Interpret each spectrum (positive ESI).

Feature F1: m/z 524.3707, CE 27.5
60.081 | 99 = C3H10N+; 71.073 | 45; 86.096 | 460 = C5H12N+; 98.984 | 40 = H4O4P+; 104.107 | 42 = C5H14NO+; 125.000 | 370 = C2H6O4P+
184.073 | 1000 = C5H15NO4P+; 524.371 | 33 = C26H55NO7P+ precursor
Assignment: lysophosphatidylcholine; LPC 18:0; C26H54NO7P; [M+H]+.

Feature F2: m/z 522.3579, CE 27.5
91.054 | 35; 105.070 | 260 = C8H9+; 119.085 | 184 = C9H11+; 121.065 | 246 = C8H9O+; 133.065 | 784 = C9H9O+; 133.101 | 35
135.080 | 75 = C9H11O+; 137.096 | 159 = C9H13O+; 147.080 | 101 = C10H11O+; 149.133 | 58 = C11H17+; 151.075 | 72 = C9H11O2+; 161.096 | 51 = C11H13O+
165.091 | 34; 177.091 | 713 = C11H13O2+; 177.127 | 1000 = C12H17O+; 241.122 | 127 = C16H17O2+; 285.148 | 303 = C18H21O3+; 393.207 | 37
Assignment: C33H48NO4+; most likely C33H44O4 as [M+NH4]+. No structure assigned. Likely class: Benzene and substituted derivatives.
Ranked candidates for C33H44O4 [M+NH4]+: Cc1cc(Cc2cc(C)cc(C(C)(C)C)c2O)c(OCCO)c(Cc2cc(C)cc(C(C)(C)C)c2O)c1 (in silico): 0.19; other: 0.81

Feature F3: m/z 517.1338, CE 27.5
118.041 | 33; 213.091 | 75 = C14H13O2+; 226.062 | 38; 237.054 | 61 = C15H9O3+; 253.049 | 47 = C15H9O4+; 254.057 | 83
269.080 | 1000 = C16H13O4+; 270.083 | 27
Assignment: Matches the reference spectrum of 6'-Malonyl Ononin. Formula C25H24O12, ion [M+H]+, structure COc1ccc(-c2coc3cc(OC4OC(COC(=O)CC(=O)O)C(O)C(O)C4O)ccc3c2=O)cc1. A positional isomer or stereoisomer could give the same spectrum. Belongs to Isoflavonoids.

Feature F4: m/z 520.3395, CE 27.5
60.081 | 74 = C3H10N+; 71.073 | 26; 86.096 | 470 = C5H12N+; 98.984 | 40 = H4O4P+; 104.107 | 36; 125.000 | 325 = C2H6O4P+
184.073 | 1000 = C5H15NO4P+; 520.341 | 41 = C26H51NO7P+ precursor
Assignment: Lipid: LPC 18:2 (C26H50NO7P, [M+H]+).

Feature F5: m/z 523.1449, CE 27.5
70.065 | 39; 85.028 | 22; 95.049 | 34; 107.049 | 1000 = C7H7O+; 119.049 | 34; 123.044 | 35
131.049 | 25; 137.023 | 37; 147.044 | 27; 163.039 | 24; 167.034 | 38; 175.039 | 27
179.034 | 31; 203.033 | 24; 257.080 | 22; 281.081 | 23; 299.091 | 75 = C17H15O5+; 323.091 | 39
Assignment: C24H27O13+; most likely C24H26O13 as [M+H]+. No structure assigned. Likely class: Linear 1,3-diarylpropanoids.

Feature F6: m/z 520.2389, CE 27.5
69.033 | 101 = C4H5O+; 81.033 | 102 = C5H5O+; 83.049 | 109 = C5H7O+; 85.028 | 323 = C4H5O2+; 97.028 | 152 = C5H5O2+; 99.044 | 262 = C5H7O2+
103.039 | 253 = C4H7O3+; 107.085 | 247 = C8H11+; 109.028 | 223 = C6H5O2+; 127.039 | 514 = C6H7O3+; 133.101 | 254 = C10H13+; 135.117 | 258 = C10H15+
145.049 | 89 = C6H9O4+; 161.096 | 151 = C11H13O+; 179.106 | 457 = C11H15O2+; 197.117 | 1000 = C11H17O3+; 273.075 | 91 = C15H13O5+; 467.190 | 133 = C23H31O10+ (2 H2O + NH3 lost)
Assignment: Ion formula C23H38NO12+; adduct and structure open.

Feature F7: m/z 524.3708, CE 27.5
57.070 | 46 = C4H9+; 60.081 | 225 = C3H10N+; 71.073 | 81; 71.085 | 30; 86.096 | 773 = C5H12N+; 92.109 | 26
98.984 | 56 = H4O4P+; 104.107 | 1000 = C5H14NO+; 125.000 | 448 = C2H6O4P+; 184.073 | 971 = C5H15NO4P+; 506.361 | 64 = C26H53NO6P+ (H2O lost); 524.370 | 369 = C26H55NO7P+ precursor
Assignment: Fragments are those of a lysophosphatidylcholine. Mass fits LPC 18:0, C26H54NO7P, as [M+H]+.

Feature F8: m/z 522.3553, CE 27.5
60.081 | 95 = C3H10N+; 71.073 | 39; 86.096 | 481 = C5H12N+; 98.984 | 45 = H4O4P+; 104.107 | 59 = C5H14NO+; 125.000 | 335 = C2H6O4P+
184.073 | 1000 = C5H15NO4P+; 522.356 | 39 = C26H53NO7P+ precursor
Assignment: LPC 18:1, C26H52NO7P, [M+H]+; lysophosphatidylcholine by its class-specific fragments.

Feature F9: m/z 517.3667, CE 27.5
57.070 | 459 = C4H9+; 61.011 | 177 = C2H5S+; 71.085 | 361 = C5H11+; 72.044 | 678 = C3H6NO+; 78.037 | 438 = C2H8NS+; 81.070 | 167 = C6H9+
83.085 | 132 = C6H11+; 85.101 | 185 = C6H13+; 88.021 | 149 = C3H6NS+; 95.085 | 239 = C7H11+; 102.037 | 519 = C4H8NS+; 131.063 | 183 = C5H11N2S+
132.047 | 329 = C5H10NOS+; 142.086 | 152 = C7H12NO2+; 149.074 | 721 = C5H13N2OS+; 310.275 | 337 = C19H36NO2+; 387.303 | 1000 = C21H43N2O2S+ (C6H10O3 lost); 499.356 | 484 = C27H51N2O4S+ (H2O lost)
Assignment: C27H53N2O5S+; most likely C27H52N2O5S as [M+H]+. No structure assigned. Likely class: Fatty Acyls.
Ranked candidates for C27H52N2O5S [M+H]+: CCCCCCCCCCCCCCCC(=O)SCCNC(=O)CCNC(=O)C(O)C(C)(C)CO (in silico): 0.14; CC(C)CCCCCCCCCCCCC(=O)SCCNC(=O)CCNC(=O)C(O)C(C)(C)CO (in silico): 0.03; other: 0.83

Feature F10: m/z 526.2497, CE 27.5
57.034 | 174 = C3H5O+; 69.034 | 861 = C4H5O+; 69.070 | 88 = C5H9+; 81.033 | 275 = C5H5O+; 85.028 | 1000 = C4H5O2+; 87.008 | 436 = C3H3O3+
87.044 | 168 = C4H7O2+; 97.028 | 678 = C5H5O2+; 99.044 | 136 = C5H7O2+; 105.018 | 429 = C3H5O4+; 109.028 | 226 = C6H5O2+; 115.039 | 187 = C5H7O3+
127.039 | 417 = C6H7O3+; 133.049 | 108 = C5H9O4+; 145.049 | 175 = C6H9O4+; 159.029 | 92 = C6H7O5+; 231.049 | 117 = C9H11O7+; 345.082 | 96
Assignment: C22H40NO13+; most likely C22H36O13 as [M+NH4]+. No structure assigned.

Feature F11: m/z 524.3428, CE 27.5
55.054 | 110 = C4H7+; 57.070 | 776 = C4H9+; 67.054 | 211 = C5H7+; 69.070 | 212 = C5H9+; 71.085 | 590 = C5H11+; 81.070 | 273 = C6H9+
83.085 | 216 = C6H11+; 85.028 | 95 = C4H5O2+; 85.101 | 319 = C6H13+; 95.013 | 105 = C5H3O2+; 95.085 | 382 = C7H11+; 97.101 | 129 = C7H13+
109.101 | 161 = C8H13+; 123.117 | 108 = C9H15+; 141.018 | 127 = C6H5O4+; 239.236 | 224 = C16H31O+; 313.273 | 1000 = C19H37O3+; 331.284 | 239 = C19H39O4+ (C6H11NO6 lost)
Assignment: C25H50NO10+; most likely C25H46O10 as [M+NH4]+. No structure assigned.
Ranked candidates for C25H46O10 [M+NH4]+: CCCCCCCCCCCCCCCC(=O)OCC(O)COC1OC(C(=O)O)C(O)C(O)C1O (in silico): 0.16; CCCCCCCCCCCCCCCC(=O)OCC(CO)OC1OC(C(=O)O)C(O)C(O)C1O (in silico): 0.05; other: 0.79

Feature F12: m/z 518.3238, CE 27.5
60.081 | 92 = C3H10N+; 71.073 | 44; 86.096 | 571 = C5H12N+; 98.984 | 44 = H4O4P+; 104.106 | 47 = C5H14NO+; 125.000 | 385 = C2H6O4P+
184.073 | 1000 = C5H15NO4P+; 271.059 | 20; 518.322 | 36 = C26H49NO7P+ precursor
Assignment: LPC 18:3, C26H48NO7P, [M+H]+; lysophosphatidylcholine by its class-specific fragments.

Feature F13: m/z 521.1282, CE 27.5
53.039 | 74 = C4H5+; 69.034 | 209 = C4H5O+; 81.033 | 288 = C5H5O+; 85.028 | 448 = C4H5O2+; 87.008 | 251 = C3H3O3+; 97.028 | 208 = C5H5O2+
99.044 | 109 = C5H7O2+; 105.018 | 91 = C3H5O4+; 109.028 | 179 = C6H5O2+; 119.049 | 137 = C8H7O+; 127.039 | 228 = C6H7O3+; 147.044 | 503 = C9H7O2+
153.018 | 900 = C7H5O4+; 159.029 | 116 = C6H7O5+; 195.029 | 153 = C9H7O5+; 271.059 | 76 = C15H11O5+; 272.063 | 78; 273.075 | 1000 = C15H13O5+
Assignment: C24H25O13+; most likely C24H24O13 as [M+H]+. No structure assigned. Likely class: Flavonoids.

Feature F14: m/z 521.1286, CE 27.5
55.018 | 102 = C3H3O+; 57.034 | 72 = C3H5O+; 69.033 | 217 = C4H5O+; 81.033 | 277 = C5H5O+; 85.028 | 518 = C4H5O2+; 87.007 | 247 = C3H3O3+
97.028 | 228 = C5H5O2+; 99.044 | 118 = C5H7O2+; 105.018 | 114 = C3H5O4+; 109.028 | 191 = C6H5O2+; 119.049 | 130 = C8H7O+; 127.039 | 251 = C6H7O3+
145.049 | 89 = C6H9O4+; 147.044 | 459 = C9H7O2+; 153.018 | 880 = C7H5O4+; 159.028 | 151 = C6H7O5+; 195.029 | 124 = C9H7O5+; 273.075 | 1000 = C15H13O5+
Assignment: C24H25O13+; most likely C24H24O13 as [M+H]+. No structure assigned. Likely class: Flavonoids.

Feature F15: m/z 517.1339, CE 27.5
107.049 | 25 = C7H7O+; 118.041 | 39; 154.026 | 20; 213.091 | 89 = C14H13O2+; 226.062 | 45; 237.054 | 70 = C15H9O3+
253.049 | 55 = C15H9O4+; 254.057 | 90; 269.080 | 1000 = C16H13O4+; 270.084 | 31
Assignment: [M+H]+ of 6'-Malonyl Ononin (C25H24O12); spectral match. COc1ccc(-c2coc3cc(OC4OC(COC(=O)CC(=O)O)C(O)C(O)C4O)ccc3c2=O)cc1 Stereochemistry is not determined.

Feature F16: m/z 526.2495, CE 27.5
55.018 | 122 = C3H3O+; 55.055 | 171 = C4H7+; 69.034 | 569 = C4H5O+; 81.033 | 372 = C5H5O+; 83.049 | 208 = C5H7O+; 85.028 | 1000 = C4H5O2+
87.008 | 548 = C3H3O3+; 97.028 | 919 = C5H5O2+; 99.044 | 228 = C5H7O2+; 105.018 | 531 = C3H5O4+; 109.028 | 363 = C6H5O2+; 127.039 | 818 = C6H7O3+
145.050 | 250 = C6H9O4+; 151.039 | 569 = C8H7O3+; 152.042 | 180; 159.029 | 155 = C6H7O5+; 213.039 | 117 = C9H9O6+; 231.049 | 227 = C9H11O7+
Assignment: C22H40NO13+; most likely C22H36O13 as [M+NH4]+. No structure assigned.

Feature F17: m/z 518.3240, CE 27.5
60.081 | 245 = C3H10N+; 67.054 | 23; 71.073 | 92; 81.070 | 21; 86.096 | 785 = C5H12N+; 98.984 | 73 = H4O4P+
104.107 | 955 = C5H14NO+; 125.000 | 480 = C2H6O4P+; 184.073 | 1000 = C5H15NO4P+; 500.312 | 71 = C26H47NO6P+ (H2O lost); 518.324 | 306 = C26H49NO7P+ precursor
Assignment: Level 3: LPC 18:3 | C26H48NO7P | [M+H]+.

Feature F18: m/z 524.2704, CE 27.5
55.054 | 223 = C4H7+; 67.054 | 409 = C5H7+; 69.070 | 316 = C5H9+; 79.054 | 1000 = C6H7+; 81.033 | 223 = C5H5O+; 81.070 | 549 = C6H9+
83.049 | 327 = C5H7O+; 85.028 | 390 = C4H5O2+; 93.070 | 795 = C7H9+; 95.085 | 604 = C7H11+; 107.085 | 351 = C8H11+; 109.065 | 203 = C7H9O+
121.101 | 333 = C9H13+; 125.060 | 205 = C7H9O2+; 163.148 | 945 = C12H19+; 181.159 | 320 = C12H21O+; 223.169 | 454 = C14H23O2+; 241.179 | 563 = C14H25O3+
Assignment: C23H42NO12+; most likely C23H38O12 as [M+NH4]+. No structure assigned.

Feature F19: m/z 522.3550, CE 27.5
60.081 | 232 = C3H10N+; 69.070 | 45 = C5H9+; 71.073 | 69; 86.096 | 748 = C5H12N+; 98.984 | 60 = H4O4P+; 104.107 | 1000 = C5H14NO+
125.000 | 435 = C2H6O4P+; 184.073 | 918 = C5H15NO4P+; 504.342 | 53 = C26H51NO6P+ (H2O lost); 522.354 | 333 = C26H53NO7P+ precursor
Assignment: lysophosphatidylcholine; LPC 18:1; C26H52NO7P; [M+H]+. The chain is known only by its carbons and double bonds.

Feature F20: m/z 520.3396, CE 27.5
60.081 | 237 = C3H10N+; 67.054 | 51 = C5H7+; 71.073 | 100; 81.070 | 48 = C6H9+; 86.096 | 716 = C5H12N+; 95.085 | 30
98.984 | 81 = H4O4P+; 104.107 | 1000 = C5H14NO+; 125.000 | 404 = C2H6O4P+; 184.073 | 961 = C5H15NO4P+; 502.327 | 74 = C26H49NO6P+ (H2O lost); 520.339 | 340 = C26H51NO7P+ precursor
Assignment: Lipid: LPC 18:2 (C26H50NO7P, [M+H]+).

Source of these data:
Organism listed for the study: Glycine max
Acquired on: Q Exactive
Title: Reference metabolome of Glycine max, several tissues, redundant spectra removed
